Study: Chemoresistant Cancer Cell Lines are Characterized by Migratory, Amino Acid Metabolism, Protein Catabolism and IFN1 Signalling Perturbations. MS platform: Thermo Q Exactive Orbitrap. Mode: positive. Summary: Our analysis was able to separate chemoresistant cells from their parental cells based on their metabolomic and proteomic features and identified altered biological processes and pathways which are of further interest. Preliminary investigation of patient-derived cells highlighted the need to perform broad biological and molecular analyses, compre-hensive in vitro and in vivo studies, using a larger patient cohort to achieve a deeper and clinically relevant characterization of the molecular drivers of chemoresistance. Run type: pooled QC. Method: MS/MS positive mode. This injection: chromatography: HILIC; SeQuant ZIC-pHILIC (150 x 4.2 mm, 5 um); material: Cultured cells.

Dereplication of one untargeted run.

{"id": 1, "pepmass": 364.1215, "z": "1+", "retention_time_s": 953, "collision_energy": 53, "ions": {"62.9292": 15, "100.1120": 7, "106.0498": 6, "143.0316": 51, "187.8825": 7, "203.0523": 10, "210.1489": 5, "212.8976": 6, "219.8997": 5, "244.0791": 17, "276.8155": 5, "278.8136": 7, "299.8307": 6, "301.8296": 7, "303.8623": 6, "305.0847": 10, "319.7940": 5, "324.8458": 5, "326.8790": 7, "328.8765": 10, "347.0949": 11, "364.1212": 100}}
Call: Composition C12H23NNaO10+; not identified further.
Chance of each structure for C12H23NO10 [M+Na]+: 9% Trehalosamine, NC1C(OC2OC(CO)C(O)C(O)C2O)OC(CO)C(O)C1O; 5% 6-(alpha-glucosaminyl)-1D-myo-inositol, NC1C(OC2C(O)C(O)C(O)C(O)C2O)OC(CO)C(O)C1O; 3% 3-trehalosamine, NC1C(O)C(CO)OC(OC2OC(CO)C(O)C(O)C2O)C1O; 83% not listed
Assigned peaks: m/z 100.1120 C6H14N+; m/z 106.0498 C3H8NO3+; m/z 143.0316 C4H8NaO4+; m/z 203.0523 C6H12NaO6+; m/z 244.0791 C8H15NNaO6+; m/z 305.0847 C10H18NaO9+; m/z 347.0949 C12H20NaO10+; m/z 364.1212 precursor

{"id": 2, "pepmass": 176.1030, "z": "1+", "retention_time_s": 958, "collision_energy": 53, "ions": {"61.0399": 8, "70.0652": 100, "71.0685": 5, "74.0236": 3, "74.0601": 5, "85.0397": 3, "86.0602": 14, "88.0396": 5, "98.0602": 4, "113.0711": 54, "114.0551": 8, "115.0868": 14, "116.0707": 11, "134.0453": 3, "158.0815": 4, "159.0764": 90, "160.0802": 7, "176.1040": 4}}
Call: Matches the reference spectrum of Citrulline. Formula C6H13N3O3, ion [M+H]+, structure NC(=O)NCCCC(N)C(=O)O. Class: Organic acids and derivatives > Carboxylic acids and derivatives.
Assigned peaks: m/z 70.0652 C4H8N+; m/z 86.0602 C4H8NO+; m/z 113.0711 C5H9N2O+; m/z 114.0551 C5H8NO2+; m/z 115.0868 C5H11N2O+; m/z 116.0707 C5H10NO2+ (*CCCC(N)C(=O)O); m/z 159.0764 C6H11N2O3+; m/z 176.1040 precursor

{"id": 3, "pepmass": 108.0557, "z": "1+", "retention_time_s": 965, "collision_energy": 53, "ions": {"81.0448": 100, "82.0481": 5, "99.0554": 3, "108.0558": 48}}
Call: Likely formula C5H5N3 ([M+H]+, ion C5H6N3+).
Chance of each structure for C5H5N3 [M+H]+: 6% 2-(1H-imidazol-5-yl)acetonitrile, N#CCc1cnc[nH]1; 5% 2-(1H-pyrazol-5-yl)acetonitrile, N#CCc1ccn[nH]1; 89% not listed
Assigned peaks: m/z 81.0448 C4H5N2+; m/z 108.0558 precursor

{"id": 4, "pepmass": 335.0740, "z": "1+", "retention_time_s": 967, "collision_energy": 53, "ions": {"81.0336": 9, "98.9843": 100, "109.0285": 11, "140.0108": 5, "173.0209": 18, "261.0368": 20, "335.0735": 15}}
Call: Likely formula C9H19O11P ([M+H]+, ion C9H20O11P+). Class: Glycerophospholipids.
Chance of each structure for C9H19O11P [M+H]+: 39% Glycerylphosphoinositol, O=P(O)(OCC(O)CO)OC1C(O)C(O)C(O)C(O)C1O; 4% O=P(O)(OCC(O)CO)OC1OC(CO)C(O)C(O)C1O; 3% O=P(O)(OC(CO)CO)OC1C(O)C(O)C(O)C(O)C1O (in silico); 54% not listed
Assigned peaks: m/z 81.0336 C5H5O+; m/z 98.9843 H4O4P+; m/z 109.0285 C6H5O2+; m/z 173.0209 C3H10O6P+; m/z 261.0368 C6H14O9P+; m/z 335.0735 precursor

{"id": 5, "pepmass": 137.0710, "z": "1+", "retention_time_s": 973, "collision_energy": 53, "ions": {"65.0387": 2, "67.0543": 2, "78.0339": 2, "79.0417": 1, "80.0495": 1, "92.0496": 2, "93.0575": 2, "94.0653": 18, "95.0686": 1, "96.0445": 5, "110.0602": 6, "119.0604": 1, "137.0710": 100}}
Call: [M]+ of 1-Methylnicotinamide (C7H9N2O); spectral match. C[n+]1cccc(C(N)=O)c1.
Assigned peaks: m/z 65.0387 C5H5+; m/z 67.0543 C5H7+; m/z 78.0339 C5H4N+; m/z 80.0495 C5H6N+; m/z 92.0496 C6H6N+; m/z 93.0575 C6H7N+•; m/z 94.0653 C6H8N+; m/z 96.0445 C5H6NO+; m/z 110.0602 C6H8NO+; m/z 119.0604 C7H7N2+; m/z 137.0710 precursor

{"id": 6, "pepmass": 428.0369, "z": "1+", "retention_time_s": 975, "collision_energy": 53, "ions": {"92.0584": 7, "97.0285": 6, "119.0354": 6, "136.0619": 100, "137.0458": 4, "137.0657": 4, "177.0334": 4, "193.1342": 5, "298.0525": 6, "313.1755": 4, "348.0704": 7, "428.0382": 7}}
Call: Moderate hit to Adenosine 5'-diphosphate, n1cn(C2OC(COP(=O)(O)OP(=O)(O)O)C(O)C2O)c2ncnc(N)c12; C10H15N5O10P2 as [M+H]+. The formula is firmer than the structure. Alternative with the same formula: Adenosine 3',5'-diphosphate (Nc1ncnc2c1ncn2C1OC(COP(=O)(O)O)C(OP(=O)(O)O)C1O).
Assigned peaks: m/z 97.0285 C5H5O2+; m/z 136.0619 C5H6N5+; m/z 348.0704 C10H15N5O7P+; m/z 428.0382 precursor

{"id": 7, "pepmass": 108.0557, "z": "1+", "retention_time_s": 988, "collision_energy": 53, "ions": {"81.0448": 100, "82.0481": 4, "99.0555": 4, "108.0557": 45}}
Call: Likely formula C5H5N3 ([M+H]+, ion C5H6N3+).
Chance of each structure for C5H5N3 [M+H]+: 41% 2-(1H-imidazol-5-yl)acetonitrile, N#CCc1cnc[nH]1; 59% not listed
Assigned peaks: m/z 81.0448 C4H5N2+; m/z 108.0557 precursor

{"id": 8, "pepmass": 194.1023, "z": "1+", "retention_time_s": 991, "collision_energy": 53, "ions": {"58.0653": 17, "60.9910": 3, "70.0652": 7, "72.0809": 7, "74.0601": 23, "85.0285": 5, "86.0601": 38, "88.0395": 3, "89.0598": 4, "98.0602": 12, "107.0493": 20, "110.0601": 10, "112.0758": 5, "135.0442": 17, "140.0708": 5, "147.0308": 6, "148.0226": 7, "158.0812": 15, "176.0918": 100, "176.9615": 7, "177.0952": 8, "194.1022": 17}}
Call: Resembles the [M+H]+ spectrum of Kanosamine (NC(C(O)C=O)C(O)C(O)CO, m/z 180.0866); the precursor differs by +CH2. 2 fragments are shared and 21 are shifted. That gives C7H15NO5 ([M+H]+). The formula is firmer than the structure.
Assigned peaks: m/z 58.0653 C3H8N+; m/z 70.0652 C4H8N+; m/z 72.0809 C4H10N+; m/z 74.0601 C3H8NO+; m/z 85.0285 C4H5O2+; m/z 86.0601 C4H8NO+; m/z 98.0602 C5H8NO+; m/z 110.0601 C6H8NO+; m/z 112.0758 C6H10NO+; m/z 140.0708 C7H10NO2+; m/z 158.0812 C7H12NO3+; m/z 176.0918 C7H14NO4+; m/z 194.1022 precursor
